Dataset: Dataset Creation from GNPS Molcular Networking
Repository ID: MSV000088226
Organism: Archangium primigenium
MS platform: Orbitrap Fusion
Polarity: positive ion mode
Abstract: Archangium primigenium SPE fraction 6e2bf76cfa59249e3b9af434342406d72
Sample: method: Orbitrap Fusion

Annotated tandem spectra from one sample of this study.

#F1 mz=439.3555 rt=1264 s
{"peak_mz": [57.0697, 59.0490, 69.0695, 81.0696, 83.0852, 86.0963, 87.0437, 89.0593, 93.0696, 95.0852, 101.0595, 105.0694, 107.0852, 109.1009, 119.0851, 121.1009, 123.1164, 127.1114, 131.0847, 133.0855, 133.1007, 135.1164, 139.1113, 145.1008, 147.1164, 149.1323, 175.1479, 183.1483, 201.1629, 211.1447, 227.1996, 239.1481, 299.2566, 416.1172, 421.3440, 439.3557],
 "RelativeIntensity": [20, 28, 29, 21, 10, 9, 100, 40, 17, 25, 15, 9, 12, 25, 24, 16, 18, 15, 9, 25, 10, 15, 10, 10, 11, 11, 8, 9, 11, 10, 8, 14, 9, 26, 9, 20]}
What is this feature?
Main product ions: 87.0437 C4H7O2+, 69.0695 C5H9+. The ion is C30H47O2+. Confidence 1.00.

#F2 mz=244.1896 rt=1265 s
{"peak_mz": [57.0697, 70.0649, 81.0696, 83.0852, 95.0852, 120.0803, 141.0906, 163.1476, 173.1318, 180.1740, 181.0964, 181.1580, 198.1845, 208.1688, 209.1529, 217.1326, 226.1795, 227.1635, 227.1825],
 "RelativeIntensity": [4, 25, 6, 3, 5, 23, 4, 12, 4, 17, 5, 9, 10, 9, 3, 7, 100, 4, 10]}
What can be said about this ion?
Main product ions: 226.1795 C13H24NO2+, 198.1845 C12H24NO+, 180.1740 C12H22N+, 163.1476 C12H19+, 120.0803 C8H10N+, 70.0649 C4H8N+. Likely formula C13H25NO3 ([M+H]+, ion C13H26NO3+). Confidence 0.94.

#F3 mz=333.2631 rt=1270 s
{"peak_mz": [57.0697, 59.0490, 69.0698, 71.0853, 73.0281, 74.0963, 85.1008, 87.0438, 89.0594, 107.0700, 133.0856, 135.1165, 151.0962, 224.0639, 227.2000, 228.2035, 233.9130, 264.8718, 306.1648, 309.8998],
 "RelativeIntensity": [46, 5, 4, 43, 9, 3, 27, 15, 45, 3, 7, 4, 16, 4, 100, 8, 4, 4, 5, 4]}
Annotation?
Fragments: 227.2000 C14H27O2+, 71.0853 C5H11+, 57.0697 C4H9+. Likely formula C18H36O5 ([M+H]+, ion C18H37O5+). Class: Fatty Acyls. Confidence 0.99.
Structure candidates for C18H36O5 [M+H]+, most likely first: 0.09 2-[2-(2-hydroxyethoxy)ethoxy]ethyl 2-butyloctanoate, CCCCCCC(CCCC)C(=O)OCCOCCOCCO | 0.05 2-[2-(2-hydroxyethoxy)ethoxy]ethyl dodecanoate, CCCCCCCCCCCC(=O)OCCOCCOCCO | 0.86 not listed

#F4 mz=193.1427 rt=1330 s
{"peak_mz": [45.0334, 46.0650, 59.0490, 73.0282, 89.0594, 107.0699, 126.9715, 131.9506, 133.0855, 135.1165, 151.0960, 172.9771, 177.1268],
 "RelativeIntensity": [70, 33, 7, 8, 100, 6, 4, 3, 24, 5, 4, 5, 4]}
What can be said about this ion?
Fragments: 133.0855 C6H13O3+, 89.0594 C4H9O2+, 73.0282 C3H5O2+, 45.0334 C2H5O+. Likely formula C9H20O4 ([M+H]+, ion C9H21O4+). Confidence 0.98.

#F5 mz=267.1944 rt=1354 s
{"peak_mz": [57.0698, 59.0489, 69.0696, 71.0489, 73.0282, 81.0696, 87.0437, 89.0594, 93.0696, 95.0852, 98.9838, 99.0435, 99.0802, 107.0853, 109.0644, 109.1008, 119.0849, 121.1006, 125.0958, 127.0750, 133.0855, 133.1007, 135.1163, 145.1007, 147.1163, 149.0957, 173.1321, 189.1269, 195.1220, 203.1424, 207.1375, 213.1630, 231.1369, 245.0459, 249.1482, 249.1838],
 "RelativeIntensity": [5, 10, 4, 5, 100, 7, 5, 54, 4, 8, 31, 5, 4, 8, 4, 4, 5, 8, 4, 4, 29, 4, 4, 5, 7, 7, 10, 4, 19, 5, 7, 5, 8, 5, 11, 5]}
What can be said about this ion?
Main product ions: 173.1321 C13H17+, 73.0282 C3H5O2+, 59.0489 C3H7O+. Likely formula C16H26O3 ([M+H]+, ion C16H27O3+). Confidence 0.95.

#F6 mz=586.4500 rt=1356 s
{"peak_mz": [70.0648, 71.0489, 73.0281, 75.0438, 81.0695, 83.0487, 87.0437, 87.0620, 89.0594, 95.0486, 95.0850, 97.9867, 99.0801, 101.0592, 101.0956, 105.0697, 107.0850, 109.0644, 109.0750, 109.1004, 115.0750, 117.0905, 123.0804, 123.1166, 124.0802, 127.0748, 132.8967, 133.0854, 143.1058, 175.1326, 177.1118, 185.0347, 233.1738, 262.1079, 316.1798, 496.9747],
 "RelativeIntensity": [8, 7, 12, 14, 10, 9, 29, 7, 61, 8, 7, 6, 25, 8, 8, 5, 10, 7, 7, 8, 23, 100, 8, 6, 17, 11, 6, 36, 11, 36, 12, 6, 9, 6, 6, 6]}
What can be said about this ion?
Fragments: 117.0905 C6H13O2+, 89.0594 C4H9O2+. Likely formula C29H60O10 ([M+NH4]+, ion C29H64NO10+). Class: Organooxygen compounds. Confidence 0.94.

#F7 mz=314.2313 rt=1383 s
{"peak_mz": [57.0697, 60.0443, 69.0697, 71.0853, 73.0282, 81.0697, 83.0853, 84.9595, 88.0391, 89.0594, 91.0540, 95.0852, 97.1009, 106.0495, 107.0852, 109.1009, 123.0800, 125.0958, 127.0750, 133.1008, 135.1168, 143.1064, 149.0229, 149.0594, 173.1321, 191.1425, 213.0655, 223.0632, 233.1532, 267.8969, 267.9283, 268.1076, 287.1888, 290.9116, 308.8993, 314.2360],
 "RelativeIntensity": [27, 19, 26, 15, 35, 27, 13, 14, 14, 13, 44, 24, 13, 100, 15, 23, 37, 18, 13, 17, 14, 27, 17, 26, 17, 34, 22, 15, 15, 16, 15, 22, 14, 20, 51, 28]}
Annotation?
Peaks explained: 123.0800 C8H11O+, 106.0495 C3H8NO3+, 91.0540 C7H7+, 73.0282 C3H5O2+. The ion is C17H32NO4+. Confidence 1.00.

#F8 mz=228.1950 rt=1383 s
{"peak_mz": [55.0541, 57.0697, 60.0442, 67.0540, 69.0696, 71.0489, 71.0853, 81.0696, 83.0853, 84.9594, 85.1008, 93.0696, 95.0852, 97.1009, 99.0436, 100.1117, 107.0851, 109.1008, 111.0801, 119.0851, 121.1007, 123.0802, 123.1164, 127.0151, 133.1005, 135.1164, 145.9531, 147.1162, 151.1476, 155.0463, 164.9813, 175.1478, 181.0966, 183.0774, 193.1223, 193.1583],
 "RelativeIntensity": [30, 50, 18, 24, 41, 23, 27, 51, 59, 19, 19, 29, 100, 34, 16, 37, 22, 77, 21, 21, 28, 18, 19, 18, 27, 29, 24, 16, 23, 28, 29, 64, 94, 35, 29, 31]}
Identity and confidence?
Assigned ions: 175.1478 C13H19+, 109.1008 C8H13+, 95.0852 C7H11+. The ion is C13H26NO2+. Confidence 0.99.
